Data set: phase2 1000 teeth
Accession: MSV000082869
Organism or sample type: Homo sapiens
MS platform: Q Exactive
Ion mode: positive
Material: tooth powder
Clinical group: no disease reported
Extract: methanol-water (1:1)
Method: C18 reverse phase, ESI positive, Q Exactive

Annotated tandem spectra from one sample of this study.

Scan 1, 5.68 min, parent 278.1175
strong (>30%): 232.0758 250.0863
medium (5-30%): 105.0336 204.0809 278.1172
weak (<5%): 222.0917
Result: C18H15NO2, seen as [M+H]+. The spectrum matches Ethyl 2-cyano-3,3-diphenylacrylate, CCOC(=O)C(C#N)=C(c1ccccc1)c1ccccc1 (MSI level 2).
Peak assignments: 105.0336 C7H5O+; 204.0809 C15H10N+; 222.0917 C15H12NO+; 232.0758 C16H10NO+; 250.0863 C16H12NO2+; 278.1172 C18H16NO2+ (precursor)

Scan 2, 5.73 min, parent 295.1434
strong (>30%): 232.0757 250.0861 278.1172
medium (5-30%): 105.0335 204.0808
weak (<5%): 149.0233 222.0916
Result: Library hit: Ethyl 2-cyano-3,3-diphenylacrylate; C18H15NO2; [M+NH4]+; c1(C(=C(C#N)C(=O)OCC)c2ccccc2)ccccc1. Regioisomers cannot be ruled out by MS2.
Peak assignments: 105.0335 C7H5O+; 204.0808 C15H10N+; 222.0916 C15H12NO+; 232.0757 C16H10NO+; 250.0861 C16H12NO2+; 278.1172 C18H16NO2+

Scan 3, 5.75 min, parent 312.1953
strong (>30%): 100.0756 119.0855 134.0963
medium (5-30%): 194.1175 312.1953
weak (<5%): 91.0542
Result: C20H26NO2+; most likely C20H25NO2 as [M+H]+. No structure assigned.
Possible structures for C20H25NO2 [M+H]+ (probability): Fomocaine, c1ccc(OCc2ccc(CCCN3CCOCC3)cc2)cc1 (26%); none of these (74%)
Peak assignments: 100.0756 C5H10NO+; 119.0855 C9H11+; 134.0963 C9H12N+; 194.1175 C11H16NO2+; 312.1953 C20H26NO2+ (precursor)

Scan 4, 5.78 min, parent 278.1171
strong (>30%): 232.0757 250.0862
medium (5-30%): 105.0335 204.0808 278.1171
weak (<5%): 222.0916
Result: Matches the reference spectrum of Ethyl 2-cyano-3,3-diphenylacrylate. Formula C18H15NO2, ion [M+H]+, structure CCOC(=O)C(C#N)=C(c1ccccc1)c1ccccc1. Co-elutes with 2, which gives this ion as a fragment: possibly formed in the source.
Peak assignments: 105.0335 C7H5O+; 204.0808 C15H10N+; 222.0916 C15H12NO+; 232.0757 C16H10NO+; 250.0862 C16H12NO2+; 278.1171 C18H16NO2+ (precursor)

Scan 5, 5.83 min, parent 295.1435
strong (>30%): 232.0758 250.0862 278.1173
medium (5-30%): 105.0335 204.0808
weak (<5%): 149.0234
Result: C18H15NO2, seen as [M+NH4]+. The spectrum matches Ethyl 2-cyano-3,3-diphenylacrylate, CCOC(=O)C(C#N)=C(c1ccccc1)c1ccccc1 (MSI level 2).
Peak assignments: 105.0335 C7H5O+; 204.0808 C15H10N+; 232.0758 C16H10NO+; 250.0862 C16H12NO2+; 278.1173 C18H16NO2+

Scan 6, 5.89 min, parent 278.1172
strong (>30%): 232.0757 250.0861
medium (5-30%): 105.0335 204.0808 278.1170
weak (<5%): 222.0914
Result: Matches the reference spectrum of Ethyl 2-cyano-3,3-diphenylacrylate. Formula C18H15NO2, ion [M+H]+, structure c1cccc(C(=C(C#N)C(=O)OCC)c2ccccc2)c1. Co-elutes with 5, which gives this ion as a fragment: possibly formed in the source.
Peak assignments: 105.0335 C7H5O+; 204.0808 C15H10N+; 222.0914 C15H12NO+; 232.0757 C16H10NO+; 250.0861 C16H12NO2+; 278.1170 C18H16NO2+ (precursor)

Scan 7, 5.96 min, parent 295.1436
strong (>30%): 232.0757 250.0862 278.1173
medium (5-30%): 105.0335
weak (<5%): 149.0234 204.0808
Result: C18H15NO2, seen as [M+NH4]+. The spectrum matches Ethyl 2-cyano-3,3-diphenylacrylate, CCOC(=O)C(C#N)=C(c1ccccc1)c1ccccc1 (MSI level 2).
Peak assignments: 105.0335 C7H5O+; 204.0808 C15H10N+; 232.0757 C16H10NO+; 250.0862 C16H12NO2+; 278.1173 C18H16NO2+

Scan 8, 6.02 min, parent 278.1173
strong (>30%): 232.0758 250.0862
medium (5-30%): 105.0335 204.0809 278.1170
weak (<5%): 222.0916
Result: Putatively Ethyl 2-cyano-3,3-diphenylacrylate (C18H15NO2, [M+H]+): CCOC(=O)C(C#N)=C(c1ccccc1)c1ccccc1 Regioisomers cannot be ruled out by MS2. May be an in-source fragment of 7.
Peak assignments: 105.0335 C7H5O+; 204.0809 C15H10N+; 222.0916 C15H12NO+; 232.0758 C16H10NO+; 250.0862 C16H12NO2+; 278.1170 C18H16NO2+ (precursor)

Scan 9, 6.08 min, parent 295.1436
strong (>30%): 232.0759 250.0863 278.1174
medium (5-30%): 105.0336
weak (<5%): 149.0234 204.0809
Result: [M+NH4]+, C18H15NO2, CCOC(=O)C(C#N)=C(c1ccccc1)c1ccccc1, Ethyl 2-cyano-3,3-diphenylacrylate [level 2].
Peak assignments: 105.0336 C7H5O+; 204.0809 C15H10N+; 232.0759 C16H10NO+; 250.0863 C16H12NO2+; 278.1174 C18H16NO2+

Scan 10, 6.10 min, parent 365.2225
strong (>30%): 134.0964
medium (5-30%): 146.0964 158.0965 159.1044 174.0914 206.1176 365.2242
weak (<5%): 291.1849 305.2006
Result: C23H29N2O2+; most likely C23H28N2O2 as [M+H]+. No structure assigned.
Peak assignments: 134.0964 C9H12N+; 146.0964 C10H12N+; 158.0965 C11H12N+; 174.0914 C11H12NO+; 206.1176 C12H16NO2+; 365.2242 C23H29N2O2+ (precursor)

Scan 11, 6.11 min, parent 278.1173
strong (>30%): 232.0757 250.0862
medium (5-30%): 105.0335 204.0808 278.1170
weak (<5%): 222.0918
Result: Ethyl 2-cyano-3,3-diphenylacrylate, C18H15NO2, [M+H]+, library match (level 2). SMILES CCOC(=O)C(C#N)=C(c1ccccc1)c1ccccc1 May be an in-source fragment of 9.
Peak assignments: 105.0335 C7H5O+; 204.0808 C15H10N+; 222.0918 C15H12NO+; 232.0757 C16H10NO+; 250.0862 C16H12NO2+; 278.1170 C18H16NO2+ (precursor)

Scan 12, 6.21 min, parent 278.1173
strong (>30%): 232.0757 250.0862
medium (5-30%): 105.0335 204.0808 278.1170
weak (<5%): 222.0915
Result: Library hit: Ethyl 2-cyano-3,3-diphenylacrylate; C18H15NO2; [M+H]+; c1ccc(C(=C(C#N)C(=O)OCC)c2ccccc2)cc1. No standard was run, so an isomer is possible.
Peak assignments: 105.0335 C7H5O+; 204.0808 C15H10N+; 222.0915 C15H12NO+; 232.0757 C16H10NO+; 250.0862 C16H12NO2+; 278.1170 C18H16NO2+ (precursor)

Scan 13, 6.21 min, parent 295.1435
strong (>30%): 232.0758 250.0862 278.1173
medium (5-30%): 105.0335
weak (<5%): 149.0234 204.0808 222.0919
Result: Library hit: Ethyl 2-cyano-3,3-diphenylacrylate; C18H15NO2; [M+NH4]+; CCOC(=O)C(C#N)=C(c1ccccc1)c1ccccc1.
Peak assignments: 105.0335 C7H5O+; 204.0808 C15H10N+; 222.0919 C15H12NO+; 232.0758 C16H10NO+; 250.0862 C16H12NO2+; 278.1173 C18H16NO2+

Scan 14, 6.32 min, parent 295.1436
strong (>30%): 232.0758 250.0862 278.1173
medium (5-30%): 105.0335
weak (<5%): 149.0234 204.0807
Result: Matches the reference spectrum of Ethyl 2-cyano-3,3-diphenylacrylate. Formula C18H15NO2, ion [M+NH4]+, structure CCOC(=O)C(C#N)=C(c1ccccc1)c1ccccc1.
Peak assignments: 105.0335 C7H5O+; 204.0807 C15H10N+; 232.0758 C16H10NO+; 250.0862 C16H12NO2+; 278.1173 C18H16NO2+

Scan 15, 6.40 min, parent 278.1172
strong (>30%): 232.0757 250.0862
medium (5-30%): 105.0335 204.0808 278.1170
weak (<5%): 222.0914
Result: Level 2: Ethyl 2-cyano-3,3-diphenylacrylate | C18H15NO2 | [M+H]+ | CCOC(=O)C(C#N)=C(c1ccccc1)c1ccccc1 Stereochemistry is not determined.
Peak assignments: 105.0335 C7H5O+; 204.0808 C15H10N+; 222.0914 C15H12NO+; 232.0757 C16H10NO+; 250.0862 C16H12NO2+; 278.1170 C18H16NO2+ (precursor)

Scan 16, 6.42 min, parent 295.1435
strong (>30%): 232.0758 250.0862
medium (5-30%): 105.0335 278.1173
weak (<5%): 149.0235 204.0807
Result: Level 2: Ethyl 2-cyano-3,3-diphenylacrylate | C18H15NO2 | [M+NH4]+ | CCOC(=O)C(C#N)=C(c1ccccc1)c1ccccc1.
Peak assignments: 105.0335 C7H5O+; 204.0807 C15H10N+; 232.0758 C16H10NO+; 250.0862 C16H12NO2+; 278.1173 C18H16NO2+

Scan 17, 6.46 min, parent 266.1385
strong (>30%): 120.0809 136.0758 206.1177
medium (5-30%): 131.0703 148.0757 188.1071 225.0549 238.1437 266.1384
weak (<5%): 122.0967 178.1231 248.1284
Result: The ion is C14H20NO4+.
Peak assignments: 120.0809 C8H10N+; 131.0703 C6H11O3+; 136.0758 C8H10NO+; 148.0757 C9H10NO+; 178.1231 C11H16NO+; 188.1071 C12H14NO+; 206.1177 C12H16NO2+; 238.1437 C13H20NO3+; 266.1384 C14H20NO4+ (precursor)

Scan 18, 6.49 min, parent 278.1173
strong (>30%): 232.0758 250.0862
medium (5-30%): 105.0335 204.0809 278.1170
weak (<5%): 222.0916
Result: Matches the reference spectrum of Ethyl 2-cyano-3,3-diphenylacrylate. Formula C18H15NO2, ion [M+H]+, structure c1ccccc1C(=C(C#N)C(=O)OCC)c1ccccc1.
Peak assignments: 105.0335 C7H5O+; 204.0809 C15H10N+; 222.0916 C15H12NO+; 232.0758 C16H10NO+; 250.0862 C16H12NO2+; 278.1170 C18H16NO2+ (precursor)

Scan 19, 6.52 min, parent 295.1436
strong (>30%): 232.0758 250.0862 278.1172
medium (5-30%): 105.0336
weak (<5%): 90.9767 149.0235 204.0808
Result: Level 2: Ethyl 2-cyano-3,3-diphenylacrylate | C18H15NO2 | [M+NH4]+ | CCOC(=O)C(C#N)=C(c1ccccc1)c1ccccc1.
Peak assignments: 105.0336 C7H5O+; 204.0808 C15H10N+; 232.0758 C16H10NO+; 250.0862 C16H12NO2+; 278.1172 C18H16NO2+

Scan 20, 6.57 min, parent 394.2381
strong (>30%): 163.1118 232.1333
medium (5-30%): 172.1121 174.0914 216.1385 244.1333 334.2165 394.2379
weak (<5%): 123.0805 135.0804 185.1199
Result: The ion is C25H32NO3+.
Peak assignments: 163.1118 C11H15O+; 172.1121 C12H14N+; 174.0914 C11H12NO+; 216.1385 C14H18NO+; 232.1333 C14H18NO2+; 244.1333 C15H18NO2+; 334.2165 C23H28NO+; 394.2379 C25H32NO3+ (precursor)

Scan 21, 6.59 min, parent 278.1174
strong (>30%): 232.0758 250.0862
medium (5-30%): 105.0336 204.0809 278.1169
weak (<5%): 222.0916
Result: C18H15NO2, seen as [M+H]+. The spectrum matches Ethyl 2-cyano-3,3-diphenylacrylate, CCOC(=O)C(C#N)=C(c1ccccc1)c1ccccc1 (MSI level 2).
Peak assignments: 105.0336 C7H5O+; 204.0809 C15H10N+; 222.0916 C15H12NO+; 232.0758 C16H10NO+; 250.0862 C16H12NO2+; 278.1169 C18H16NO2+ (precursor)

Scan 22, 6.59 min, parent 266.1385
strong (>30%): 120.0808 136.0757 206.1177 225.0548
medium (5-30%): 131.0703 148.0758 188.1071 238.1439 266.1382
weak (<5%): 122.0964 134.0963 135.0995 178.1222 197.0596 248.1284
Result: The ion is C14H20NO4+.
Peak assignments: 120.0808 C8H10N+; 131.0703 C6H11O3+; 136.0757 C8H10NO+; 148.0758 C9H10NO+; 178.1222 C11H16NO+; 188.1071 C12H14NO+; 206.1177 C12H16NO2+; 238.1439 C13H20NO3+; 266.1382 C14H20NO4+ (precursor)

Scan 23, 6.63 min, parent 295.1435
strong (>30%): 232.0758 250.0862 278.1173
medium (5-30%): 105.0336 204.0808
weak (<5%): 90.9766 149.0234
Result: Ethyl 2-cyano-3,3-diphenylacrylate, C18H15NO2, [M+NH4]+, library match (level 2). SMILES C(C#N)(C(=O)OCC)=C(c1ccccc1)c1ccccc1.
Peak assignments: 105.0336 C7H5O+; 204.0808 C15H10N+; 232.0758 C16H10NO+; 250.0862 C16H12NO2+; 278.1173 C18H16NO2+

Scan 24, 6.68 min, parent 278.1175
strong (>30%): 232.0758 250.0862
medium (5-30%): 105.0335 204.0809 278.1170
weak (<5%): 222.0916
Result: Neutral formula C18H15NO2 ([M+H]+); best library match Ethyl 2-cyano-3,3-diphenylacrylate, SMILES C(=C(C#N)C(=O)OCC)(c1ccccc1)c1ccccc1. Co-elutes with 23, which gives this ion as a fragment: possibly formed in the source.
Peak assignments: 105.0335 C7H5O+; 204.0809 C15H10N+; 222.0916 C15H12NO+; 232.0758 C16H10NO+; 250.0862 C16H12NO2+; 278.1170 C18H16NO2+ (precursor)

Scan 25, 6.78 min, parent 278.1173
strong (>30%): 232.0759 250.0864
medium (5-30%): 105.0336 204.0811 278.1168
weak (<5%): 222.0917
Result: C18H15NO2, seen as [M+H]+. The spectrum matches Ethyl 2-cyano-3,3-diphenylacrylate, CCOC(=O)C(C#N)=C(c1ccccc1)c1ccccc1 (MSI level 2).
Peak assignments: 105.0336 C7H5O+; 204.0811 C15H10N+; 222.0917 C15H12NO+; 232.0759 C16H10NO+; 250.0864 C16H12NO2+; 278.1168 C18H16NO2+ (precursor)
